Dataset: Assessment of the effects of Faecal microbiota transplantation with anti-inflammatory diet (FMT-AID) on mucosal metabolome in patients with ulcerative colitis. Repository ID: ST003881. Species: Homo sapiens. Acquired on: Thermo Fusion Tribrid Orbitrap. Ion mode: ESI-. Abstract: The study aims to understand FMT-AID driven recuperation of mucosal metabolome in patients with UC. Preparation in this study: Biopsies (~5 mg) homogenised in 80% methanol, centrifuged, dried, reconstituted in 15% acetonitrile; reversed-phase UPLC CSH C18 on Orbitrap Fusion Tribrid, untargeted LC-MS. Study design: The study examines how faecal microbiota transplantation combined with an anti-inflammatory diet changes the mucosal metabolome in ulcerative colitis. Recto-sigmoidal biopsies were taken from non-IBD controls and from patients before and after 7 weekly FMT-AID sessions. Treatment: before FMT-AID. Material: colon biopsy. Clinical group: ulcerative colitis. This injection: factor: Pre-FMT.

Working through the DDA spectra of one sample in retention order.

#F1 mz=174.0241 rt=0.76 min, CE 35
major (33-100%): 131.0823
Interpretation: Unassigned.

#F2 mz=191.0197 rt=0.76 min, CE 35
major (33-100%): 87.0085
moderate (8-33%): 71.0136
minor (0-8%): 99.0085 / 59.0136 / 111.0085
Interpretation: Ion C6H7O7-, likely [M-H]- of C6H8O7; structure open.
Peaks:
59.0136 C2H3O2-
71.0136 C3H3O2-
87.0085 C3H3O3-
99.0085 C4H3O3- (loss of C2H4O4)
111.0085 C5H3O3- (loss of CH4O4)
Chance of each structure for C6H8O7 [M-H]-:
O=C(O)C(=O)C(=O)C(O)C(O)CO, p=0.38
none of these, p=0.62

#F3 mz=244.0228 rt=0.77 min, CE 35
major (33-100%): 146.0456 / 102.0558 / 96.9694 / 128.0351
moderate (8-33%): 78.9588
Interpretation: Tentative composition C5H11NO8P-. Class: Carboxylic acids and derivatives.
Peaks:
78.9588 O3P-
96.9694 H2O4P-
102.0558 C4H8NO2-
128.0351 C5H6NO3-
146.0456 C5H8NO4- (loss of H3PO4)

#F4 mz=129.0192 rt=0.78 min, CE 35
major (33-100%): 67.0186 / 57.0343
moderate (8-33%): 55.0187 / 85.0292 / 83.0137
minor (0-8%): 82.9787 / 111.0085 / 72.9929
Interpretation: The ion is C5H5O4-.
Peaks:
55.0187 C3H3O- (loss of C2H2O3)
57.0343 C3H5O- (loss of C2O3)
67.0186 C4H3O- (loss of CH2O3)
72.9929 C2HO3- (loss of C3H4O)
83.0137 C4H3O2- (loss of CH2O2)
85.0292 C4H5O2- (loss of CO2)
111.0085 C5H3O3- (loss of H2O)

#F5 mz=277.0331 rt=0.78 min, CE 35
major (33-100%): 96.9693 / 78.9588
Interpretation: Ion C6H14O10P-, likely [M-H]- of C6H15O10P; structure open. Class: Organic phosphoric acids and derivatives.
Peaks:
78.9588 O3P-
96.9693 H2O4P-
Chance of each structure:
O=P(O)(O)OC(O)C(O)C(O)C(O)C(O)CO as [M-H]-, p=0.29
Xylitol 5-phosphate, O=P(O)(O)OCC(O)C(O)C(O)CO as [M+HCOO]-, p=0.16
O=P(O)(O)OCC(O)C(O)C(O)C(O)C(O)O as [M-H]- (in silico), p=0.03
none of these, p=0.52

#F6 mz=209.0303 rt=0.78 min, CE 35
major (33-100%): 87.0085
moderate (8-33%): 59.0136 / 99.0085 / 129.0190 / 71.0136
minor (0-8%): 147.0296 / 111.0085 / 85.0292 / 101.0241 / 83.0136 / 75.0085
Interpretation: Ion C6H9O8-, likely [M-H]- of C6H10O8; structure open.
Peaks:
59.0136 C2H3O2-
71.0136 C3H3O2-
75.0085 C2H3O3-
83.0136 C4H3O2-
85.0292 C4H5O2-
87.0085 C3H3O3-
99.0085 C4H3O3-
101.0241 C4H5O3-
111.0085 C5H3O3- (loss of CH6O5)
129.0190 C5H5O4- (loss of CH4O4)
147.0296 C5H7O5- (loss of CH2O3)
Chance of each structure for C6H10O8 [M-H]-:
2-hydroxy-2-(1,2,3-trihydroxypropyl)propanedioic acid, O=C(O)C(O)(C(=O)O)C(O)C(O)CO, p=0.08
O=C(O)C(=O)C(O)C(O)C(O)C(O)O (in silico), p=0.05
none of these, p=0.87

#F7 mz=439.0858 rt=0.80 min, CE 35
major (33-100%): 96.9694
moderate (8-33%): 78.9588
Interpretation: Ion C12H24O15P-, likely [M-H]- of C12H25O15P; structure open.
Peaks:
78.9588 O3P-
96.9694 H2O4P-

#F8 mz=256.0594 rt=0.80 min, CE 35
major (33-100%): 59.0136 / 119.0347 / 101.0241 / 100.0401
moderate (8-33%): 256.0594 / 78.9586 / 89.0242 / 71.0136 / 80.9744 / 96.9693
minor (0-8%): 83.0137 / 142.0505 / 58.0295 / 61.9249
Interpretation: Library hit: N-acetylglucosamine; C8H15NO6; [M+Cl]-; C1(NC(C)=O)C(O)OC(CO)C(O)C1O. Regioisomers cannot be ruled out by MS2. Belongs to Organic oxygen compounds > Organooxygen compounds.
Peaks:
59.0136 C2H3O2- acetate or sugar cross-ring ion
71.0136 C3H3O2-
83.0137 C4H3O2-
89.0242 C3H5O3-
100.0401 C4H6NO2-
101.0241 C4H5O3-
119.0347 C4H7O4-
256.0594 precursor

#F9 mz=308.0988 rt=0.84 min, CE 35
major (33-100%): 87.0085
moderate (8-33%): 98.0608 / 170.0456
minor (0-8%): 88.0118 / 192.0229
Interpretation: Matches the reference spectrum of N-acetylneuraminate. Formula C11H19NO9, ion [M-H]-, structure CC(=O)NC1C(O)CC(O)(C(=O)O)OC1C(O)C(O)CO. The isomer Aceneuramic acid (CC(=O)NC(C(O)CC(=O)C(=O)O)C(O)C(O)C(O)CO) fits about as well. Compound class: Organic oxygen compounds / Organooxygen compounds.
Peaks:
87.0085 C3H3O3-
98.0608 C5H8NO-
170.0456 C7H8NO4-

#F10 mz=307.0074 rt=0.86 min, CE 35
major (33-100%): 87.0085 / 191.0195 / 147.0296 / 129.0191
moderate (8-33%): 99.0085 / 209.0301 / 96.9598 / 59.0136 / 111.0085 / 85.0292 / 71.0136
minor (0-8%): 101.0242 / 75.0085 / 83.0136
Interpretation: The ion is C6H12O12P-. This ion alone may not settle the call.
Peaks:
59.0136 C2H3O2-
71.0136 C3H3O2-
75.0085 C2H3O3-
83.0136 C4H3O2-
85.0292 C4H5O2-
87.0085 C3H3O3-
99.0085 C4H3O3-
101.0242 C4H5O3-
111.0085 C5H3O3-
129.0191 C5H5O4-
147.0296 C5H7O5-
209.0301 C6H9O8- (loss of H3PO4)

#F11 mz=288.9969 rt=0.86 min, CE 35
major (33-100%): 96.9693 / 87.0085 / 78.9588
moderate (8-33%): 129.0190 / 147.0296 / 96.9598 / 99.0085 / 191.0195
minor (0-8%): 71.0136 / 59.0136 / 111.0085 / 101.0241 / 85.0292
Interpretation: Ion C6H10O11P-, likely [M-H]- of C6H11O11P; structure open.
Peaks:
59.0136 C2H3O2-
71.0136 C3H3O2-
78.9588 O3P-
85.0292 C4H5O2-
87.0085 C3H3O3-
96.9693 H2O4P-
99.0085 C4H3O3-
101.0241 C4H5O3-
111.0085 C5H3O3-
129.0190 C5H5O4-
147.0296 C5H7O5-
191.0195 C6H7O7- (loss of H3PO4)
Chance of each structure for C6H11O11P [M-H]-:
O=C(O)C(O)(C(=O)O)C(O)C(O)COP(=O)(O)O (in silico), p=0.08
2,3,4-trihydroxy-5-phosphonooxyhexanedioic acid, O=C(O)C(O)C(O)C(O)C(OP(=O)(O)O)C(=O)O, p=0.07
2,3,5-trihydroxy-4-phosphonooxyadipic acid, O=C(O)C(O)C(O)C(OP(=O)(O)O)C(O)C(=O)O, p=0.05
O=C(O)C(=O)C(O)C(O)C(O)C(O)OP(=O)(O)O (in silico), p=0.03
none of these, p=0.77

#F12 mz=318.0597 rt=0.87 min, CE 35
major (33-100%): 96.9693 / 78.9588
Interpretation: The ion is C8H17NO10P-.
Peaks:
78.9588 O3P-
96.9693 H2O4P-

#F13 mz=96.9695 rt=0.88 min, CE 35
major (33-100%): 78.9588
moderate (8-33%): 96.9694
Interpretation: The ion is H2O4P-. Possibly formed in the source.
Peaks:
78.9588 O3P- (loss of H2O)
96.9694 precursor

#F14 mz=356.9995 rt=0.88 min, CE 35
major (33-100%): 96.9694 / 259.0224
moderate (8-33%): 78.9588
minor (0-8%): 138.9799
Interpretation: The ion is C6H15O13P2-.
Peaks:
78.9588 O3P-
96.9694 H2O4P-
138.9799 C2H4O5P-
259.0224 C6H12O9P- (loss of H3PO4)

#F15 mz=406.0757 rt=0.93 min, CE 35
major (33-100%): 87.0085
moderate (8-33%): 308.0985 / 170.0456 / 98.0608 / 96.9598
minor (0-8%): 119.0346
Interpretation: C11H21NO13P- fits the precursor and fragments; [M-H]- of C11H22NO13P. Structure not assigned.
Peaks:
87.0085 C3H3O3-
98.0608 C5H8NO-
119.0346 C4H7O4-
170.0456 C7H8NO4-
308.0985 C11H18NO9- (loss of H3PO4)

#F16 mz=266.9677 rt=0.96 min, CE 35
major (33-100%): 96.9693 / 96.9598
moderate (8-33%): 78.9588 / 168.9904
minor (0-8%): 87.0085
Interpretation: Ion C3H9O10P2-, likely [M-H]- of C3H10O10P2; structure open.
Peaks:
78.9588 O3P-
87.0085 C3H3O3-
96.9693 H2O4P-
168.9904 C3H6O6P- (loss of H3PO4)
Chance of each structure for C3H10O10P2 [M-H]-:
(1,2-dihydroxy-3-phosphonooxypropyl) dihydrogen phosphate, O=P(O)(O)OCC(O)C(O)OP(=O)(O)O, p=0.24
O=P(O)(O)OCC(O)(O)COP(=O)(O)O (in silico), p=0.07
none of these, p=0.69

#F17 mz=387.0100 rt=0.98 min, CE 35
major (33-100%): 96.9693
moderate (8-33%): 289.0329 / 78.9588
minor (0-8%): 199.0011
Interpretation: The ion is C7H17O14P2-. This ion alone may not settle the call.
Peaks:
78.9588 O3P-
96.9693 H2O4P-
199.0011 C4H8O7P-
289.0329 C7H14O10P- (loss of H3PO4)

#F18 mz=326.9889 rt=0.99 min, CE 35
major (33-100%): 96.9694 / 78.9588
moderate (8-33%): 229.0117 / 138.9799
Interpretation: The ion is C5H13O12P2-.
Peaks:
78.9588 O3P-
96.9694 H2O4P-
138.9799 C2H4O5P-
229.0117 C5H10O8P- (loss of H3PO4)

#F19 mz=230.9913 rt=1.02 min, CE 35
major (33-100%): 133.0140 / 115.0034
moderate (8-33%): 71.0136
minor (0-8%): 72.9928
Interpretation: Ion C4H8O9P-, likely [M-H]- of C4H9O9P; structure open.
Peaks:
71.0136 C3H3O2-
72.9928 C2HO3-
115.0034 C4H3O4-
133.0140 C4H5O5- (loss of H3PO4)

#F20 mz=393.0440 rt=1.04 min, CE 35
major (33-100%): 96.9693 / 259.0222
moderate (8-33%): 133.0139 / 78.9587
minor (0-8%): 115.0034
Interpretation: The ion is C10H18O14P-. Class: Organooxygen compounds.
Peaks:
78.9587 O3P-
96.9693 H2O4P-
115.0034 C4H3O4-
133.0139 C4H5O5-
259.0222 C6H12O9P-

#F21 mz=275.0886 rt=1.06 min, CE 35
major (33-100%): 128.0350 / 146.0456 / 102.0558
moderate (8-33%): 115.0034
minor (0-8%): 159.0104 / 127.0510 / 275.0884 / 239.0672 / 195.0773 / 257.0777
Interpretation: The ion is C10H15N2O7-. Class: Carboxylic acids and derivatives.
Peaks:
102.0558 C4H8NO2-
115.0034 C4H3O4-
127.0510 C5H7N2O2-
128.0350 C5H6NO3-
146.0456 C5H8NO4-
195.0773 C9H11N2O3- (loss of CH4O4)
239.0672 C10H11N2O5- (loss of 2 H2O)
257.0777 C10H13N2O6- (loss of H2O)
275.0884 precursor

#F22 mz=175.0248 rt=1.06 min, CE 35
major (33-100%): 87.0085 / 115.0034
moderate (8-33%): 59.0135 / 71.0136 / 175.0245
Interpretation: Neutral formula C6H8O6 ([M-H]-); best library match Ascorbic acid, SMILES O=C1OC(C(O)CO)C(O)=C1O. Alternative with the same formula: OCC(O)c1oc(O)c(O)c1O. Compound class: Organoheterocyclic compounds / Dihydrofurans.
Peaks:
59.0135 C2H3O2-
71.0136 C3H3O2-
87.0085 C3H3O3- (loss of C3H4O3)
115.0034 C4H3O4- (loss of C2H4O2)
175.0245 precursor

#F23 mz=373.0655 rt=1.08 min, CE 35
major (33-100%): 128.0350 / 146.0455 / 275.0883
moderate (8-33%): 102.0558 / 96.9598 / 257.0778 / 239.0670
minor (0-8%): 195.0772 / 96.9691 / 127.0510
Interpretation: Best formula C10H19N2O11P as [M-H]-; not identified further.
Peaks:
96.9691 H2O4P-
102.0558 C4H8NO2-
127.0510 C5H7N2O2-
128.0350 C5H6NO3-
146.0455 C5H8NO4-
195.0772 C9H11N2O3-
275.0883 C10H15N2O7- (loss of H3PO4)

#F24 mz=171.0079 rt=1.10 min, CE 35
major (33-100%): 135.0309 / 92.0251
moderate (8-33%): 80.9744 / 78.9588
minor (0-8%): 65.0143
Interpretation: The ion is C5H4ClN4O-.
Peaks:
65.0143 C3HN2-
92.0251 C4H2N3- (loss of CH2ClNO)
135.0309 C5H3N4O- (loss of HCl)
Chance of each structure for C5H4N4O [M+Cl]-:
Hypoxanthine, Oc1ncnc2nc[nH]c12, p=0.30
2-Hydroxypurine, O=c1ncc2[nH]cnc2[nH]1, p=0.04
none of these, p=0.66

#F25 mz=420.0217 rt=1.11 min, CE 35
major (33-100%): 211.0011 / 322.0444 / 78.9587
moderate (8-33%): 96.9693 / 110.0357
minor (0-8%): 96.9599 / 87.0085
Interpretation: Level 4: C9H17N3O12P2 | [M-H]-.
Peaks:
78.9587 O3P-
87.0085 C3H3O3-
96.9693 H2O4P-
110.0357 C4H4N3O-
211.0011 C5H8O7P-
322.0444 C9H13N3O8P- (loss of H3PO4)

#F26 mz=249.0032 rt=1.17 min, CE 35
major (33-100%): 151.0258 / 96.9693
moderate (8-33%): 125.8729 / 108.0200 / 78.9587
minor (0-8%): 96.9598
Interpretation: Formula only (level 4): C5H7N4O6P, [M-H]-.
Peaks:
78.9587 O3P-
96.9693 H2O4P-
108.0200 C4H2N3O-
151.0258 C5H3N4O2- (loss of H3PO4)

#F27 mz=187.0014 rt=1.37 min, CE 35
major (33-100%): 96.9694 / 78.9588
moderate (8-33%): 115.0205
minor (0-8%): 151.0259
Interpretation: Ion C3H8O7P-, likely [M-H]- of C3H9O7P; structure open. Class: Organic phosphoric acids and derivatives.
Peaks:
78.9588 O3P-
96.9694 H2O4P- (loss of C3H6O3)
Chance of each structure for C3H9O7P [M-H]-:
[(2R)-2,3,3-trihydroxypropyl] dihydrogen phosphate, O=P(O)(O)OCC(O)C(O)O, p=0.32
1,2,3-trihydroxypropyl dihydrogen phosphate, O=P(O)(O)OC(O)C(O)CO, p=0.11
2,2,3-trihydroxypropyl dihydrogen phosphate, O=P(O)(O)OCC(O)(O)CO, p=0.06
CC(O)C(O)(O)OP(=O)(O)O (in silico), p=0.03
none of these, p=0.48

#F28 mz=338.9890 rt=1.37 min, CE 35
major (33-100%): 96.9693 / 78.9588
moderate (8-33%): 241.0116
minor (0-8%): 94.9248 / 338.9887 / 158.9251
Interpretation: Ion C6H13O12P2-, likely [M-H]- of C6H14O12P2; structure open. Class: Organooxygen compounds.
Peaks:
78.9588 O3P-
96.9693 H2O4P-
241.0116 C6H10O8P- (loss of H3PO4)
338.9887 precursor
Chance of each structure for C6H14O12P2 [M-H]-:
Fosfructose, O=P(O)(O)OCC1OC(O)(COP(=O)(O)O)C(O)C1O, p=0.30
1,6-di-O-phosphono-fructose, O=C(COP(=O)(O)O)C(O)C(O)C(O)COP(=O)(O)O, p=0.14
Fructose 2,6-bisphosphate, O=P(O)(O)OCC1OC(CO)(OP(=O)(O)O)C(O)C1O, p=0.13
none of these, p=0.43

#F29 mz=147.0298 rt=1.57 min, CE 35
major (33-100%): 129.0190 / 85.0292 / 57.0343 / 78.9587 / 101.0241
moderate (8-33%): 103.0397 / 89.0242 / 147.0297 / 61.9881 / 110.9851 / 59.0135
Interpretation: The ion is C5H7O5-.
Peaks:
57.0343 C3H5O- (loss of C2H2O4)
59.0135 C2H3O2- (loss of C3H4O3)
85.0292 C4H5O2- (loss of CH2O3)
89.0242 C3H5O3- (loss of C2H2O2)
101.0241 C4H5O3- (loss of CH2O2)
103.0397 C4H7O3- (loss of CO2)
129.0190 C5H5O4- (loss of H2O)
147.0297 precursor

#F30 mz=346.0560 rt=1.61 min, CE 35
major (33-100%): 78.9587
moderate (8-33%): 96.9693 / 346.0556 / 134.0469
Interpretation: [M-H]- of adenosine 5'-monophosphate (C10H14N5O7P); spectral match. Nc1ncnc2c1ncn2C1OC(COP(=O)(O)O)C(O)C1O The isomer 3'-AMP (Nc1ncnc2c1ncn2C1OC(CO)C(OP(=O)(O)O)C1O) fits about as well. Compound class: Purine nucleotides.
Peaks:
78.9587 O3P-
96.9693 H2O4P-
134.0469 C5H4N5-
346.0556 precursor

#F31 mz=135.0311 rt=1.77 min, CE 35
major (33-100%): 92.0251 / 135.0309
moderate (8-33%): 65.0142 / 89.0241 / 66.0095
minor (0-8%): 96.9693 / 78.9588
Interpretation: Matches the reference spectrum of Hypoxanthine. Formula C5H4N4O, ion [M-H]-, structure O=c1nc[nH]c2nc[nH]c12. Regioisomers cannot be ruled out by MS2. (Organoheterocyclic compounds > Imidazopyrimidines).
Peaks:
65.0142 C3HN2- (loss of C2H2N2O)
92.0251 C4H2N3- (loss of HNCO)
135.0309 precursor

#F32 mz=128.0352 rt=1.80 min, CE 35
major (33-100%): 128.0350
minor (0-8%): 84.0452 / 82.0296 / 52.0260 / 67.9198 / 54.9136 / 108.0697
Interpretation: The ion is C5H6NO3-.
Peaks:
82.0296 C4H4NO- (loss of CH2O2)
84.0452 C4H6NO- (loss of CO2)
128.0350 precursor

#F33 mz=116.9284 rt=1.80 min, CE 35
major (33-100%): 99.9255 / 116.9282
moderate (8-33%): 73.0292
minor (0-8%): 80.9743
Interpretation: Unassigned.
